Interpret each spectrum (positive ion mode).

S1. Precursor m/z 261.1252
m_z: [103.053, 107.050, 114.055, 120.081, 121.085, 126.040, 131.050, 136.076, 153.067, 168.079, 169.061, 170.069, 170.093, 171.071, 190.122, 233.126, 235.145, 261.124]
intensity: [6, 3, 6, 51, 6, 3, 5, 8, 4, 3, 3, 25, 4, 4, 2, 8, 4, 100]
ann: ["C8H7+ (C6H10N2O3 lost)", null, "C5H8NO2+ (C9H9NO lost)", "C8H10N+ (C6H7NO3 lost)", null, null, "C9H7O+ (C5H10N2O2 lost)", null, null, "C12H10N+ (C2H7NO3 lost)", null, null, null, null, null, "C13H17N2O2+ (CO lost)", null, "C14H17N2O3+ precursor"]
What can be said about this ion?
C14H16N2O3, [M+H]+: cyclo(Phe-4-Hyp) or an isomer (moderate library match). O=C1NC(Cc2ccccc2)C(=O)N2CC(O)CC12. Class: Organic acids and derivatives > Carboxylic acids and derivatives. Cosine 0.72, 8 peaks. Observed at 183 s.

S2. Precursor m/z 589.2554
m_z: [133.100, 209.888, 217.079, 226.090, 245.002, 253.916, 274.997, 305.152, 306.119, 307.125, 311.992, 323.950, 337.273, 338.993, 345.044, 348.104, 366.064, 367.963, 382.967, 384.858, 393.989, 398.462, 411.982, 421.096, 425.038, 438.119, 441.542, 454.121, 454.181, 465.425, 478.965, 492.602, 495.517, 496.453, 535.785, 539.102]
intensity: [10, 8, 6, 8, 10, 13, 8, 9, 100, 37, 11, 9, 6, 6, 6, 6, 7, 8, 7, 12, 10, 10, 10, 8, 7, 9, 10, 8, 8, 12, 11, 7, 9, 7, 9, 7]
ann: [null, null, "C7H10N6NaO+", "C6H13N5NaO3+", null, null, null, null, null, null, null, null, null, null, null, null, null, null, null, null, null, null, null, null, null, null, null, null, null, null, null, null, null, null, null, null]
Identity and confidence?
cyclo(L-Trp-L-Pro), O=C1NC(Cc2c[nH]c3ccccc23)C(=O)N2CCCC12 or a close isomer (C16H17N3O2, [2M+Na]+). Class: Carboxylic acids and derivatives. Another ion of the same compound would help confirm this. (p = 0.91). Observed at 242 s.

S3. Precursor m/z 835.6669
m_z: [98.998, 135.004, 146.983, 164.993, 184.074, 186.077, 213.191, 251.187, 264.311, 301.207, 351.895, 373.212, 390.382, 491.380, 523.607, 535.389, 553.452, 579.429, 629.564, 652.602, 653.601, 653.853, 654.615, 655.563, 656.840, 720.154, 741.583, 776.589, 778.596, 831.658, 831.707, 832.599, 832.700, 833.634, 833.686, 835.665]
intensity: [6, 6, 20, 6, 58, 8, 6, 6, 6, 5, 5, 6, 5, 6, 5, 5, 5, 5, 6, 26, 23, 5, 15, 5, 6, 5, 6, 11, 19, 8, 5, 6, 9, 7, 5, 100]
ann: [null, null, null, null, null, null, null, null, null, null, null, null, null, null, null, null, null, null, null, null, null, null, null, null, null, null, null, "C44H84NNaO6P+ (C3H9N lost)", null, null, null, null, null, null, null, "C47H93N2NaO6P+ precursor"]
Best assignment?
Ion formula C47H93N2NaO6P+; adduct and structure open. Class: Sphingolipids. Another ion of the same compound would help confirm this. (p = 0.97). Observed at 741 s.

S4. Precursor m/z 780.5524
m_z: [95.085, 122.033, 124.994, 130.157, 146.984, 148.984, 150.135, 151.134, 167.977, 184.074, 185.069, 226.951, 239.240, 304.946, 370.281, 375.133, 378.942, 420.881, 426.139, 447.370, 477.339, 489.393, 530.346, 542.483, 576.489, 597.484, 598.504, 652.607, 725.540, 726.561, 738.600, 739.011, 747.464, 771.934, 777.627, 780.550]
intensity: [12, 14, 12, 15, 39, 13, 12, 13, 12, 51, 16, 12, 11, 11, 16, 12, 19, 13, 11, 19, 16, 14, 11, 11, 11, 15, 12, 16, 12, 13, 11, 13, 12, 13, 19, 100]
ann: ["C7H11+", null, null, "C8H20N+", "C4H4O4P+", null, null, null, null, null, null, null, null, null, null, null, null, null, null, null, null, null, null, null, null, null, null, null, null, null, null, null, null, null, null, "C42H80NNaO8P+ precursor"]
What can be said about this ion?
Ion formula C42H80NNaO8P+; adduct and structure open. Another ion of the same compound would help confirm this. (p = 0.96). Observed at 779 s.

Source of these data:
Source given for the study: mixed oral bacterial isolates
Instrument: maXis
Material: biofilm extract
Title: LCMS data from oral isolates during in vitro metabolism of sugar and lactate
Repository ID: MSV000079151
